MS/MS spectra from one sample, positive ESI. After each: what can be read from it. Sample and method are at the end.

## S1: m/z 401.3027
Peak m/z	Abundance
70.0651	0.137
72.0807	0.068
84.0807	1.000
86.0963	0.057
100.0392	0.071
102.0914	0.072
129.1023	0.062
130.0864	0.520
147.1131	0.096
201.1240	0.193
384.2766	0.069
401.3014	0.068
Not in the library, but it fragments like FA 14:1 amide of lysine offset by +46.0055 = +CH2O2. Formula C21H40N2O5, [M+H]+. The link is tentative. It comes off at 5.6 min.
Assigned peaks: 70.0651 = C4H8N+ | 84.0807 = C5H10N+ | 86.0963 = C5H12N+ | 102.0914 = C5H12NO+ | 129.1023 = C6H13N2O+ | 130.0864 = C6H12NO2+ | 147.1131 = C6H15N2O2+ | 201.1240 = C9H17N2O3+ | 401.3014 = C21H41N2O5+ precursor

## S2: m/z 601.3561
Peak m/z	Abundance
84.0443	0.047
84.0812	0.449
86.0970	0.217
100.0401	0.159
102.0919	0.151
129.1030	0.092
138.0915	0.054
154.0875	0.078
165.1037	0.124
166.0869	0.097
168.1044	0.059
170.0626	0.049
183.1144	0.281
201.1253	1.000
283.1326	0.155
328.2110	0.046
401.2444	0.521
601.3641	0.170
[M+H]+ of C27H48N6O9: deferrioxamine E, O=C1CCC(O)=NCCCCCN(O)C(=O)CCC(O)=NCCCCCN(O)C(=O)CCC(O)=NCCCCCN1O, or an isomer much like it. Likely class: Macrolactams. (p = 0.95). It comes off at 5.7 min.
Assigned peaks: 84.0443 = C4H6NO+ | 84.0812 = C5H10N+ | 86.0970 = C5H12N+ | 100.0401 = C4H6NO2+ | 102.0919 = C5H12NO+ | 129.1030 = C6H13N2O+ | 138.0915 = C8H12NO+ | 166.0869 = C9H12NO2+ | 201.1253 = C12H15N3+• | 283.1326 = C18H19O3+
Structure candidates for C27H48N6O9 [M+H]+, most likely first: deferrioxamine E, O=C1CCC(O)=NCCCCCN(O)C(=O)CCC(O)=NCCCCCN(O)C(=O)CCC(O)=NCCCCCN1O (0.47) | none of these (0.53)

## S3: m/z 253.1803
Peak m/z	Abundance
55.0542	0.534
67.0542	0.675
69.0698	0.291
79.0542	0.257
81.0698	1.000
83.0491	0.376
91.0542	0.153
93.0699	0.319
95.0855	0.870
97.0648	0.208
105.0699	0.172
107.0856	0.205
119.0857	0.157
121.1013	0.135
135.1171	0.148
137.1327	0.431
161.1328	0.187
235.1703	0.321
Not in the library, but it fragments like b-Caryophyllene oxide (C=C1CCC2OC2(C)CCC2C1CC2(C)C) offset by +31.9898 = +O2. That gives C15H24O3 ([M+H]+). Reads as two more oxygens. The link is tentative. It comes off at 5.7 min.
Assigned peaks: 55.0542 = C4H7+ | 67.0542 = C5H7+ | 69.0698 = C5H9+ | 79.0542 = C6H7+ | 81.0698 = C6H9+ | 83.0491 = C5H7O+ | 91.0542 = C7H7+ | 93.0699 = C7H9+ | 95.0855 = C7H11+ | 97.0648 = C6H9O+ | 105.0699 = C8H9+ | 107.0856 = C8H11+ | 119.0857 = C9H11+ | 121.1013 = C9H13+ | 135.1171 = C10H15+ | 137.1327 = C10H17+ | 161.1328 = C12H17+ (loss of C3H8O3) | 235.1703 = C15H23O2+ (loss of H2O)

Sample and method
Source: Streptomyces coelicolor
Instrument: Orbitrap ID-X
Preparation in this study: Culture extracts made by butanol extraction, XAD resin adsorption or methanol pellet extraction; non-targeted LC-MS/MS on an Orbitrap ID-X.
Extract: butanol
Method: Orbitrap ID-X LC-MS/MS
Data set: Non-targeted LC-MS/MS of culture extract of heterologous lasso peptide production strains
